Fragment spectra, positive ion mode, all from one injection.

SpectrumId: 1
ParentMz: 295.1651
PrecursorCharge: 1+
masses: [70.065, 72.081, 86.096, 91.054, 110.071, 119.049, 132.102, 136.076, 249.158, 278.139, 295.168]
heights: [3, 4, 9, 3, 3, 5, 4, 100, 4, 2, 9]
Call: C15H22N2O4, seen as [M+H]+. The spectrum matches H-Tyr-Leu-OH, CC(C)CC(NC(=O)C(N)Cc1ccc(O)cc1)C(=O)O (MSI level 2). Ambiguous: H-Tyr-Ile-OH (CCC(C)C(NC(=O)C(N)Cc1ccc(O)cc1)C(=O)O) fits too. Eluted at 307 s. Energy setting: 32.
Annotated peaks: 86.096 C5H12N+; 91.054 C7H7+; 119.049 C8H7O+ (C7H16N2O3 lost); 132.102 C6H14NO2+ (C9H9NO2 lost); 136.076 C8H10NO+ (C7H13NO3 lost); 278.139 C15H20NO4+ (NH3 lost); 295.168 C15H23N2O4+ precursor

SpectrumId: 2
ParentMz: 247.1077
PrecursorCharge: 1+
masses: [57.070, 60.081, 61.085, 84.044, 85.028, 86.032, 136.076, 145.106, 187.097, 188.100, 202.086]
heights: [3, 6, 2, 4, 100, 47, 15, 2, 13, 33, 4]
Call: Ion formula C13H15N2O3+; adduct and structure open. Class: Carboxylic acids and derivatives. Eluted at 298 s. Energy setting: 32.
Annotated peaks: 60.081 C3H10N+ (C10H5NO3 lost); 84.044 C4H6NO+ (C9H9NO2 lost); 85.028 C4H5O2+ (C9H10N2O lost); 136.076 C8H10NO+ (C5H5NO2 lost)
Possible structures (probability): Phenylacetylglutamine, NC(=O)CCC(NC(=O)Cc1ccccc1)C(=O)O as [M+H-H2O]+ 30%; Antineoplaston A10, O=C1CCC(NC(=O)Cc2ccccc2)C(=O)N1 as [M+H]+ 30%; O=C1CCC(NC(=O)C2=CC=CCC=C2)C(=O)N1 as [M+H]+ 4%; none of these 36%

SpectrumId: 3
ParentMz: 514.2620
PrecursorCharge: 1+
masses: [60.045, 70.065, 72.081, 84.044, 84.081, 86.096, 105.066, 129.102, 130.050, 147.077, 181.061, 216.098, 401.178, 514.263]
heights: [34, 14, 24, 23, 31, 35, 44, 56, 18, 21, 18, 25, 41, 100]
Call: Ion formula C21H36N7O8+; adduct and structure open. Another ion of the same compound would help confirm this. Eluted at 330 s. Energy setting: 32.
Annotated peaks: 60.045 C2H6NO+; 70.065 C4H8N+; 72.081 C4H10N+; 84.044 C4H6NO+; 84.081 C5H10N+; 86.096 C5H12N+; 105.066 C3H9N2O2+; 129.102 C6H13N2O+; 130.050 C5H8NO3+; 147.077 C5H11N2O3+; 181.061 C8H9N2O3+; 216.098 C8H14N3O4+; 401.178 C15H25N6O7+ (C6H11NO lost); 514.263 C21H36N7O8+ precursor

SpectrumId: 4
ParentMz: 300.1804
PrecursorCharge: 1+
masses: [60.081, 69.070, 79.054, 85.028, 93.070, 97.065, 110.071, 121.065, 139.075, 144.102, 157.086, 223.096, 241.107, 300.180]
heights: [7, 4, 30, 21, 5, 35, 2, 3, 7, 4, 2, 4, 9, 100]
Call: Lipid: CAR 8:2;O (C15H25NO5, [M+H]+). Eluted at 330 s. Energy setting: 32.
Annotated peaks: 60.081 C3H10N+; 69.070 C5H9+; 79.054 C6H7+; 85.028 C4H5O2+; 93.070 C7H9+; 97.065 C6H9O+; 121.065 C8H9O+ (C7H17NO4 lost); 139.075 C8H11O2+ (C7H15NO3 lost); 144.102 C7H14NO2+ (C8H12O3 lost); 157.086 C8H13O3+ (C7H13NO2 lost); 223.096 C12H15O4+ (C3H11NO lost); 241.107 C12H17O5+ (C3H9N lost); 300.180 C15H26NO5+ precursor

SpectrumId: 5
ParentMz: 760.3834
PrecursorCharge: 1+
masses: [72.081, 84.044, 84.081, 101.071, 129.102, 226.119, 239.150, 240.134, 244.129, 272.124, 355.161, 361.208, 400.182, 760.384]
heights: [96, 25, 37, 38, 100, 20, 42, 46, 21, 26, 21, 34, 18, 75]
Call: Likely formula C31H53N9O13 ([M+H]+, ion C31H54N9O13+). Eluted at 291 s. Energy setting: 32.
Annotated peaks: 72.081 C4H10N+; 84.044 C4H6NO+; 84.081 C5H10N+; 101.071 C4H9N2O+; 129.102 C6H13N2O+; 226.119 C10H16N3O3+; 239.150 C11H19N4O2+; 240.134 C11H18N3O3+; 244.129 C10H18N3O4+; 272.124 C11H18N3O5+; 361.208 C15H29N4O6+; 760.384 C31H54N9O13+ precursor
Possible structures for C31H53N9O13 [M+H]+ (probability): CC(C)C(NC(=O)C(CC(=O)O)NC(=O)C(CCCCN)NC(=O)C(CCC(N)=O)NC(=O)C(NC(=O)CNC(=O)C(N)CC(=O)O)C(C)C)C(=O)O (in silico) 11%; none of these 89%

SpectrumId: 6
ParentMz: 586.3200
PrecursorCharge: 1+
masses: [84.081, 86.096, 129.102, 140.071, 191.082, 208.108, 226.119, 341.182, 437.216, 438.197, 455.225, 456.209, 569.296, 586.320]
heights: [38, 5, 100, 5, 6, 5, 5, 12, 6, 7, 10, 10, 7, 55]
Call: Likely formula C25H43N7O9 ([M+H]+, ion C25H44N7O9+). Eluted at 312 s. Energy setting: 32.
Annotated peaks: 84.081 C5H10N+; 86.096 C5H12N+; 129.102 C6H13N2O+; 140.071 C7H10NO2+; 191.082 C10H11N2O2+; 208.108 C10H14N3O2+; 226.119 C10H16N3O3+; 455.225 C19H31N6O7+ (C6H13NO2 lost); 456.209 C19H30N5O8+ (C6H14N2O lost); 586.320 C25H44N7O9+ precursor

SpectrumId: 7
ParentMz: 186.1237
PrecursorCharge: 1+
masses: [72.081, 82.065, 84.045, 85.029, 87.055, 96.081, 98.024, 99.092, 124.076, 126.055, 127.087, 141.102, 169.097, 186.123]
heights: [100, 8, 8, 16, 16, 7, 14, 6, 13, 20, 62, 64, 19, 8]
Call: Ion formula probably C8H16N3O2+. Class: Carboxylic acids and derivatives. Eluted at 294 s. Energy setting: 32.
Annotated peaks: 72.081 C4H10N+ (C4H6N2O2 lost); 82.065 C5H8N+ (C3H8N2O2 lost); 84.045 C4H6NO+ (C4H10N2O lost); 85.029 C4H5O2+ (C4H11N3 lost); 87.055 C3H7N2O+ (C5H9NO lost); 96.081 C6H10N+ (C2H6N2O2 lost); 98.024 C4H4NO2+ (C4H12N2 lost); 99.092 C5H11N2+ (C3H5NO2 lost); 124.076 C7H10NO+ (CH6N2O lost); 126.055 C6H8NO2+ (C2H8N2 lost); 127.087 C6H11N2O+ (C2H5NO lost); 141.102 C7H13N2O+ (CH3NO lost); 169.097 C8H13N2O2+ (NH3 lost); 186.123 C8H16N3O2+ precursor

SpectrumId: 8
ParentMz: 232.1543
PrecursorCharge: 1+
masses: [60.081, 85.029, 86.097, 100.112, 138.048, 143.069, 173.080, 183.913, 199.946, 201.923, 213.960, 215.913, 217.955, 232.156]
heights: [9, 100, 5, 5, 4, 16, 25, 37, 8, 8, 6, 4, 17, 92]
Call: [M+H]+ of CAR 4:0, C11H21NO4 (rule-based lipid annotation). The spectrum gives chain length, not branching or attachment site. Eluted at 310 s. Energy setting: 32.
Annotated peaks: 60.081 C3H10N+ (C8H12O4 lost); 85.029 C4H5O2+ (C7H17NO2 lost); 86.097 C5H12N+ (C6H10O4 lost); 100.112 C6H14N+ (C5H8O4 lost); 173.080 C8H13O4+ (C3H9N lost); 232.156 C11H22NO4+ precursor

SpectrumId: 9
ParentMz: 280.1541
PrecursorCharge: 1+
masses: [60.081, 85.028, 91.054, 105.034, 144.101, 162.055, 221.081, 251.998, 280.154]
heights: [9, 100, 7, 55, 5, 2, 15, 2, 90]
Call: Ion formula C15H22NO4+; adduct and structure open. Eluted at 325 s. Energy setting: 32.
Annotated peaks: 60.081 C3H10N+; 85.028 C4H5O2+ (C11H17NO2 lost); 91.054 C7H7+ (C8H15NO4 lost); 105.034 C7H5O+ (C8H17NO3 lost); 144.101 C7H14NO2+ (C8H8O2 lost); 221.081 C12H13O4+ (C3H9N lost); 280.154 C15H22NO4+ precursor
Possible structures for C15H21NO4 [M+H]+ (probability): Phenylacetyl-carnitine, C[N+](C)(C)CC(CC(=O)[O-])OC(=O)Cc1ccccc1 30%; none of these 70%

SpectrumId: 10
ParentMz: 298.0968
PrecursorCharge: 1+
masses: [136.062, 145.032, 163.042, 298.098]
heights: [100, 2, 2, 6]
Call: Neutral formula C11H15N5O3S ([M+H]+); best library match 5'-methylthioadenosine, SMILES CSCC1OC(n2cnc3c(N)ncnc32)C(O)C1O. Eluted at 300 s. Energy setting: 32.
Annotated peaks: 136.062 C5H6N5+ protonated adenine; 145.032 C6H9O2S+ (C5H7N5O lost); 163.042 C6H11O3S+ (C5H5N5 lost); 298.098 C11H16N5O3S+ precursor

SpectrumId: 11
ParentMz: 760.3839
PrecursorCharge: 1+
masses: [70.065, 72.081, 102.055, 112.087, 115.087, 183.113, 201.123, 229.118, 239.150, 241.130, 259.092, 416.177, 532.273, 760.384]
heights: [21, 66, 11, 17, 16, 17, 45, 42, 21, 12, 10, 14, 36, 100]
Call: Likely formula C31H53N9O13 ([M+H]+, ion C31H54N9O13+). Eluted at 333 s. Energy setting: 32.
Annotated peaks: 70.065 C4H8N+; 72.081 C4H10N+; 102.055 C4H8NO2+; 112.087 C5H10N3+; 115.087 C5H11N2O+; 183.113 C9H15N2O2+; 201.123 C9H17N2O3+; 229.118 C10H17N2O4+; 239.150 C11H19N4O2+; 241.130 C10H17N4O3+; 259.092 C10H15N2O6+; 760.384 C31H54N9O13+ precursor

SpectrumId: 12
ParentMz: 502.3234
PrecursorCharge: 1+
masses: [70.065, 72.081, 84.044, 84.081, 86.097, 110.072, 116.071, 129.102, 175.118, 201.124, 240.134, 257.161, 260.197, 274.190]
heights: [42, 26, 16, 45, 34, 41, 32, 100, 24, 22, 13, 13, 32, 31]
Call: Likely formula C23H43N5O7 ([M+H]+, ion C23H44N5O7+). Eluted at 315 s. Energy setting: 32.
Annotated peaks: 70.065 C4H8N+; 72.081 C4H10N+; 84.044 C4H6NO+; 84.081 C5H10N+; 86.097 C5H12N+; 110.072 C5H8N3+; 116.071 C5H10NO2+; 129.102 C6H13N2O+; 175.118 C6H15N4O2+; 201.124 C9H17N2O3+; 240.134 C11H18N3O3+; 257.161 C11H21N4O3+; 260.197 C12H26N3O3+

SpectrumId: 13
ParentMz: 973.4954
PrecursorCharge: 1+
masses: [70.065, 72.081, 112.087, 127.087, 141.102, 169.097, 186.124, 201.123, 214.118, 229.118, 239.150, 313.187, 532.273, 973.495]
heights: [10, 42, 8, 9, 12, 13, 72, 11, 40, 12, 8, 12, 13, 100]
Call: Likely formula C40H68N12O16 ([M+H]+, ion C40H69N12O16+). Eluted at 333 s. Energy setting: 32.
Annotated peaks: 70.065 C4H8N+; 72.081 C4H10N+; 112.087 C5H10N3+; 127.087 C6H11N2O+; 141.102 C7H13N2O+; 169.097 C8H13N2O2+; 186.124 C8H16N3O2+; 201.123 C9H17N2O3+; 214.118 C9H16N3O3+; 229.118 C10H17N2O4+; 973.495 C40H69N12O16+ precursor

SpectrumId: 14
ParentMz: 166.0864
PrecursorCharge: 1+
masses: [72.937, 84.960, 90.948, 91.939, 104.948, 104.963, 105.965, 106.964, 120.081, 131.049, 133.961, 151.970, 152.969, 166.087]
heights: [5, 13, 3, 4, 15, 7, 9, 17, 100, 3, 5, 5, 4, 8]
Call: Ion formula C9H12NO2+; adduct and structure open. Possibly formed in the source. Eluted at 295 s. Energy setting: 32.
Annotated peaks: 120.081 C8H10N+ (CH2O2 lost); 166.087 C9H12NO2+ precursor

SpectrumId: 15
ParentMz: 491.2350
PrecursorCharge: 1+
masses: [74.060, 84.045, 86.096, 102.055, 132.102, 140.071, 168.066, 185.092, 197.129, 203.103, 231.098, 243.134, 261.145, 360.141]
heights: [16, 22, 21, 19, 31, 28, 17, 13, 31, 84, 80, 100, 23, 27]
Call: Likely formula C20H34N4O10 ([M+H]+, ion C20H35N4O10+). Class: Polypeptides. Eluted at 325 s. Energy setting: 32.
Annotated peaks: 74.060 C3H8NO+; 84.045 C4H6NO+; 86.096 C5H12N+; 102.055 C4H8NO2+; 132.102 C6H14NO2+; 140.071 C7H10NO2+; 168.066 C8H10NO3+; 185.092 C8H13N2O3+; 197.129 C10H17N2O2+; 203.103 C8H15N2O4+; 231.098 C9H15N2O5+; 243.134 C11H19N2O4+; 261.145 C11H21N2O5+; 360.141 C14H22N3O8+ (C6H13NO2 lost)
Possible structures for C20H34N4O10 [M+H]+ (probability): CC(C)CC(NC(=O)C(CCC(=O)O)NC(=O)C(CCC(=O)O)NC(=O)C(N)C(C)O)C(=O)O (in silico) 9%; CCC(C)C(NC(=O)C(CCC(=O)O)NC(=O)C(CCC(=O)O)NC(=O)C(N)C(C)O)C(=O)O (in silico) 3%; none of these 88%

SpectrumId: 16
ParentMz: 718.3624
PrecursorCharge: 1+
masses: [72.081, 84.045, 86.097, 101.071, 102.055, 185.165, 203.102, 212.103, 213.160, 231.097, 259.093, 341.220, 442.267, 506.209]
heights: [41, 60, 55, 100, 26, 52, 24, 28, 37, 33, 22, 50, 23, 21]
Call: Likely formula C30H51N7O13 ([M+H]+, ion C30H52N7O13+). Class: Carboxylic acids and derivatives. Eluted at 305 s. Energy setting: 32.
Annotated peaks: 72.081 C4H10N+; 84.045 C4H6NO+; 86.097 C5H12N+; 101.071 C4H9N2O+; 102.055 C4H8NO2+; 185.165 C10H21N2O+; 203.102 C8H15N2O4+; 212.103 C9H14N3O3+; 213.160 C11H21N2O2+; 231.097 C9H15N2O5+; 259.093 C10H15N2O6+; 506.209 C19H32N5O11+

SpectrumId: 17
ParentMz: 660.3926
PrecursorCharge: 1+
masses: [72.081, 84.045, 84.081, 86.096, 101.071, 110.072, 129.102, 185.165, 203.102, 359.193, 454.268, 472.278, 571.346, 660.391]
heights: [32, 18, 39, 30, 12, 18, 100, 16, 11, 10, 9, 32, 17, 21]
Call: Likely formula C29H53N7O10 ([M+H]+, ion C29H54N7O10+). Eluted at 323 s. Energy setting: 32.
Annotated peaks: 72.081 C4H10N+; 84.045 C4H6NO+; 84.081 C5H10N+; 86.096 C5H12N+; 101.071 C4H9N2O+; 110.072 C5H8N3+; 129.102 C6H13N2O+; 185.165 C10H21N2O+; 359.193 C15H27N4O6+; 472.278 C21H38N5O7+ (C8H16N2O3 lost); 571.346 C26H47N6O8+ (C3H7NO2 lost); 660.391 C29H54N7O10+ precursor

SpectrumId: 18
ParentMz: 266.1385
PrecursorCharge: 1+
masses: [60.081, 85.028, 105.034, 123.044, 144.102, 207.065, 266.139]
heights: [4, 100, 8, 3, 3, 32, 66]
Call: Putatively Benzoyl-carnitine (C14H20NO4, [M]+): C[N+](C)(C)CC(CC(=O)O)OC(=O)c1ccccc1. Eluted at 315 s. Energy setting: 32.
Annotated peaks: 60.081 C3H10N+ protonated trimethylamine; 85.028 C4H5O2+ acylcarnitine marker; 105.034 C7H5O+ benzoyl; 123.044 C7H7O2+ (C7H13NO2 lost); 144.102 C7H14NO2+ (C7H6O2 lost); 207.065 C11H11O4+ (C3H9N lost); 266.139 C14H20NO4+ precursor

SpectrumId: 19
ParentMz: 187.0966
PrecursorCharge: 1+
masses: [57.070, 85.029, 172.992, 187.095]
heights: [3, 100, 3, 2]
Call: Ion formula C9H15O4+; adduct and structure open. Eluted at 297 s. Energy setting: 32.
Annotated peaks: 85.029 C4H5O2+ (C5H10O2 lost); 187.095 C9H15O4+ precursor
Possible structures for C9H14O4 [M+H]+ (probability): (5-oxooxolan-3-yl) 3-methylbutanoate, CC(C)CC(=O)OC1COC(=O)C1 18%; (5-oxooxolan-3-yl) 2-methylbutanoate, CCC(C)C(=O)OC1COC(=O)C1 4%; (5-oxooxolan-3-yl) pentanoate, CCCCC(=O)OC1COC(=O)C1 3%; none of these 75%

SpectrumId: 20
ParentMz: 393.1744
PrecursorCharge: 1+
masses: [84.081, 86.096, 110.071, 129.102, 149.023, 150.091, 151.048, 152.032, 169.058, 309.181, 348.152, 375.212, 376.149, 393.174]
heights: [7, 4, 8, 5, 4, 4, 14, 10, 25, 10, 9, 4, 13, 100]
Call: Likely formula C16H26N4O6 ([M+Na]+, ion C16H26N4NaO6+). Eluted at 315 s. Energy setting: 32.
Annotated peaks: 84.081 C5H10N+; 86.096 C5H12N+; 110.071 C5H8N3+; 129.102 C6H13N2O+; 149.023 C8H5O3+; 150.091 C9H12NO+; 151.048 C5H8N2NaO2+; 152.032 C5H7NNaO3+; 169.058 C5H10N2NaO3+; 309.181 C16H25N2O4+ (HN2NaO2 lost); 348.152 C15H23N3NaO5+ (CH3NO lost); 376.149 C16H23N3NaO6+ (NH3 lost); 393.174 C16H26N4NaO6+ precursor

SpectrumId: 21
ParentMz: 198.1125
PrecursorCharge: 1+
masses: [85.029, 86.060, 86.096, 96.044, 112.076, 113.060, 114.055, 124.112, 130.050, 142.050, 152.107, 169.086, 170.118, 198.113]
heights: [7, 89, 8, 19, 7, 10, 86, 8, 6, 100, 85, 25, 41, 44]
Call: Ion formula C10H16NO3+; adduct and structure open. Eluted at 316 s. Energy setting: 32.
Annotated peaks: 85.029 C4H5O2+ (C6H11NO lost); 86.060 C4H8NO+ (C6H8O2 lost); 86.096 C5H12N+ (C5H4O3 lost); 96.044 C5H6NO+ (C5H10O2 lost); 112.076 C6H10NO+ (C4H6O2 lost); 113.060 C6H9O2+ (C4H7NO lost); 114.055 C5H8NO2+ (C5H8O lost); 124.112 C8H14N+ (C2H2O3 lost); 130.050 C5H8NO3+ (C5H8 lost); 142.050 C6H8NO3+ (C4H8 lost); 152.107 C9H14NO+ (CH2O2 lost); 169.086 C9H13O3+ (CH3N lost); 170.118 C9H16NO2+ (CO lost); 198.113 C10H16NO3+ precursor

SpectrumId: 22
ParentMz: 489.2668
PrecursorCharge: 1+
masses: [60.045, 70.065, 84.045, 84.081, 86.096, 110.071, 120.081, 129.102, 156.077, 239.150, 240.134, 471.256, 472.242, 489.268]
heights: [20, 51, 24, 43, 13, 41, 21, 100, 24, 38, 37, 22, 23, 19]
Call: Likely formula C20H36N6O8 ([M+H]+, ion C20H37N6O8+). Class: Carboxylic acids and derivatives. Eluted at 293 s. Energy setting: 32.
Annotated peaks: 60.045 C2H6NO+; 70.065 C4H8N+; 84.045 C4H6NO+; 84.081 C5H10N+; 86.096 C5H12N+; 110.071 C5H8N3+; 120.081 C8H10N+; 129.102 C6H13N2O+; 156.077 C6H10N3O2+; 239.150 C11H19N4O2+; 240.134 C11H18N3O3+; 471.256 C20H35N6O7+ (H2O lost); 472.242 C20H34N5O8+ (NH3 lost); 489.268 C20H37N6O8+ precursor
Possible structures for C20H36N6O8 [M+H]+ (probability): CC(C)C(NC(=O)C(CC(=O)O)NC(=O)C(CCCCN)NC(=O)C(N)CCC(N)=O)C(=O)O (in silico) 18%; none of these 82%

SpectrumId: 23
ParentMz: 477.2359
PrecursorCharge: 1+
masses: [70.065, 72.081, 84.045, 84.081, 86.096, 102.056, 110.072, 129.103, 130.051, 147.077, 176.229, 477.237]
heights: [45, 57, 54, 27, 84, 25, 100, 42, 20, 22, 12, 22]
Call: Ion formula C20H37N4O7S+; adduct and structure open. Eluted at 328 s. Energy setting: 32.
Annotated peaks: 70.065 C4H8N+; 72.081 C4H10N+; 84.045 C4H6NO+; 84.081 C5H10N+; 86.096 C5H12N+; 102.056 C4H8NO2+; 110.072 C5H8N3+; 129.103 C6H13N2O+; 130.051 C5H8NO3+; 147.077 C5H11N2O3+; 477.237 C20H37N4O7S+ precursor

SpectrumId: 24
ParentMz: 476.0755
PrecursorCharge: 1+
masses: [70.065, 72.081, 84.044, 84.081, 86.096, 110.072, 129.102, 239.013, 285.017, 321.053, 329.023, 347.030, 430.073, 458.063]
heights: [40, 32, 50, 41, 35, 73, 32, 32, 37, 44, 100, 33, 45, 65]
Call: Level 4: C19H13F3N7O3S+. Eluted at 321 s. Energy setting: 32.
Annotated peaks: 70.065 C4H8N+; 84.044 C4H6NO+; 458.063 C19H11F3N7O2S+ (H2O lost)

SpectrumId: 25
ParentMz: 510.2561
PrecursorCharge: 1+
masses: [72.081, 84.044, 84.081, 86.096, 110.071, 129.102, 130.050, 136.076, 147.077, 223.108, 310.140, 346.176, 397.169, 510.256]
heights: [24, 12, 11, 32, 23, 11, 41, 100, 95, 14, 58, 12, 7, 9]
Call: Likely formula C23H35N5O8 ([M+H]+, ion C23H36N5O8+). Eluted at 298 s. Energy setting: 32.
Annotated peaks: 72.081 C4H10N+; 84.044 C4H6NO+; 84.081 C5H10N+; 86.096 C5H12N+; 110.071 C5H8N3+; 129.102 C6H13N2O+; 130.050 C5H8NO3+; 136.076 C8H10NO+; 147.077 C5H11N2O3+; 223.108 C11H15N2O3+; 310.140 C14H20N3O5+; 346.176 C18H24N3O4+ (C5H12N2O4 lost); 510.256 C23H36N5O8+ precursor
Possible structures for C23H35N5O8 [M+H]+ (probability): CCC(C)C(N)C(=O)NC(CO)C(=O)NC(Cc1ccc(O)cc1)C(=O)NC(CCC(N)=O)C(=O)O (in silico) 13%; none of these 87%

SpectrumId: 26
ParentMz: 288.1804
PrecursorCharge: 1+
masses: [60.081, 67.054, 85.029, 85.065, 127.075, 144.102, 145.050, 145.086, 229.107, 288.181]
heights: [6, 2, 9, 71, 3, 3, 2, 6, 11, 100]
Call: Ion formula C14H26NO5+; adduct and structure open. Eluted at 294 s. Energy setting: 32.
Annotated peaks: 60.081 C3H10N+; 85.029 C4H5O2+; 85.065 C5H9O+; 127.075 C7H11O2+ (C7H15NO3 lost); 144.102 C7H14NO2+ (C7H12O3 lost); 145.086 C7H13O3+ (C7H13NO2 lost); 229.107 C11H17O5+ (C3H9N lost); 288.181 C14H26NO5+ precursor

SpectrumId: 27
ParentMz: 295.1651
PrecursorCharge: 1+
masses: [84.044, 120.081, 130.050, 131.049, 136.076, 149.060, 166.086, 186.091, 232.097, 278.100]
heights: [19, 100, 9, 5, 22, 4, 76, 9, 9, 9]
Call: Likely formula C15H22N2O4 ([M+H]+, ion C15H23N2O4+). Eluted at 333 s. Energy setting: 32.
Annotated peaks: 84.044 C4H6NO+; 120.081 C8H10N+ (C7H13NO4 lost); 130.050 C5H8NO3+ (C10H15NO lost); 131.049 C9H7O+ (C6H16N2O3 lost); 136.076 C8H10NO+ (C7H13NO3 lost); 166.086 C9H12NO2+ (C6H11NO2 lost); 186.091 C12H12NO+ (C3H11NO3 lost); 232.097 C13H14NO3+ (C2H9NO lost)

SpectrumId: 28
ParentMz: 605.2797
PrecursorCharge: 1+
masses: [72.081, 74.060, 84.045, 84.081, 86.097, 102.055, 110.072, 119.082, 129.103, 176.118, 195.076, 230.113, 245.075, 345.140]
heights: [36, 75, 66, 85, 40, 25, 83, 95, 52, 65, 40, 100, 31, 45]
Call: Likely formula C24H40N6O12 ([M+H]+, ion C24H41N6O12+). Eluted at 325 s. Energy setting: 32.
Annotated peaks: 72.081 C4H10N+; 74.060 C3H8NO+; 84.045 C4H6NO+; 84.081 C5H10N+; 86.097 C5H12N+; 102.055 C4H8NO2+; 110.072 C5H8N3+; 119.082 C4H11N2O2+; 129.103 C6H13N2O+; 176.118 C10H14N3+; 195.076 C9H11N2O3+; 230.113 C9H16N3O4+

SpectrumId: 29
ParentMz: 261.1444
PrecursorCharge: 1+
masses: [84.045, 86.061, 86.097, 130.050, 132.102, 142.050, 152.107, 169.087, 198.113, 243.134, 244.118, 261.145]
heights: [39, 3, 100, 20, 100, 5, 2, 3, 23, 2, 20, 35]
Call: Level 2: gamma-Glutamylleucine | C11H20N2O5 | [M+H]+ | C(C)(C)CC(NC(=O)CCC(N)C(=O)O)C(=O)O Isomers are not excluded. Eluted at 315 s. Energy setting: 32.
Annotated peaks: 84.045 C4H6NO+ (C7H15NO4 lost); 86.061 C4H8NO+ (C7H13NO4 lost); 86.097 C5H12N+ (C6H9NO5 lost); 130.050 C5H8NO3+ (C6H13NO2 lost); 132.102 C6H14NO2+ (C5H7NO3 lost); 142.050 C6H8NO3+ (C5H13NO2 lost); 152.107 C9H14NO+ (C2H7NO4 lost); 169.087 C9H13O3+ (C2H8N2O2 lost); 198.113 C10H16NO3+ (CH5NO2 lost); 243.134 C11H19N2O4+ (H2O lost); 244.118 C11H18NO5+ (NH3 lost); 261.145 C11H21N2O5+ precursor

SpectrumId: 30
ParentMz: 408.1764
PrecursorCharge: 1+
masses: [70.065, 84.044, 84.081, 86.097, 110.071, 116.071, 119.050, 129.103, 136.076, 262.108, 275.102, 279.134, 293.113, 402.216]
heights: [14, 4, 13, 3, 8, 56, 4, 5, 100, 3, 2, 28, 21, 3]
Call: Likely formula C19H25N3O7 ([M+H]+, ion C19H26N3O7+). Eluted at 319 s. Energy setting: 32.
Annotated peaks: 70.065 C4H8N+; 84.044 C4H6NO+; 84.081 C5H10N+; 110.071 C5H8N3+; 116.071 C5H10NO2+; 119.050 C8H7O+; 129.103 C6H13N2O+; 136.076 C8H10NO+; 279.134 C14H19N2O4+ (C5H7NO3 lost); 293.113 C14H17N2O5+ (C5H9NO2 lost)
Possible structures for C19H25N3O7 [M+H]+ (probability): NC(CCC(=O)NC(Cc1ccc(O)cc1)C(=O)N1CCCC1C(=O)O)C(=O)O (in silico) 13%; Tyr-Glu-Pro, NC(Cc1ccc(O)cc1)C(=O)NC(CCC(=O)O)C(=O)N1CCCC1C(=O)O 4%; none of these 83%

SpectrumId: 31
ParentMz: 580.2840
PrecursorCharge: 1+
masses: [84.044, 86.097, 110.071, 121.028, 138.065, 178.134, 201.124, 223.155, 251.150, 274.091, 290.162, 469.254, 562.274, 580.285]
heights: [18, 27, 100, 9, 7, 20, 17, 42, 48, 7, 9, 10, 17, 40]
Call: Likely formula C24H37N9O8 ([M+H]+, ion C24H38N9O8+). Eluted at 332 s. Energy setting: 32.
Annotated peaks: 84.044 C4H6NO+; 86.097 C5H12N+; 110.071 C5H8N3+; 121.028 C7H5O2+; 138.065 C6H8N3O+; 178.134 C10H16N3+; 201.124 C9H17N2O3+; 223.155 C11H19N4O+; 562.274 C24H36N9O7+ (H2O lost); 580.285 C24H38N9O8+ precursor

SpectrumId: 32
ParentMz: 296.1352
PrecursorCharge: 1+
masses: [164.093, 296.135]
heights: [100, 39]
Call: Ion formula probably C12H18N5O4+. Eluted at 317 s. Energy setting: 32.
Annotated peaks: 164.093 C7H10N5+ (C5H8O4 lost); 296.135 C12H18N5O4+ precursor
Possible structures for C12H17N5O4 [M+H]+ (probability): N6,N6-Dimethyladenosine, CN(C)c1ncnc2c1ncn2C1OC(CO)C(O)C1O 16%; none of these 84%

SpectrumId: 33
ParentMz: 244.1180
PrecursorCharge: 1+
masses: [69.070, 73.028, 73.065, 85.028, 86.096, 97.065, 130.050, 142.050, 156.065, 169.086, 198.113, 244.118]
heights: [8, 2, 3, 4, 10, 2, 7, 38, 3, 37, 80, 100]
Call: Ion formula C11H18NO5+; adduct and structure open. Eluted at 315 s. Energy setting: 32.
Annotated peaks: 69.070 C5H9+ (C6H9NO5 lost); 85.028 C4H5O2+ (C7H13NO3 lost); 86.096 C5H12N+ (C6H6O5 lost); 130.050 C5H8NO3+ (C6H10O2 lost); 142.050 C6H8NO3+ (C5H10O2 lost); 169.086 C9H13O3+ (C2H5NO2 lost); 198.113 C10H16NO3+ (CH2O2 lost); 244.118 C11H18NO5+ precursor

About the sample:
Acquired on: Thermo Q Exactive HF-X Orbitrap
Run type: pooled QC
Sample metadata: material: Seminal plasma; chromatography: Reversed phase; Acquity UPLC HSS T3 C18 (100 x 2.1mm, 1.8um)
Dataset: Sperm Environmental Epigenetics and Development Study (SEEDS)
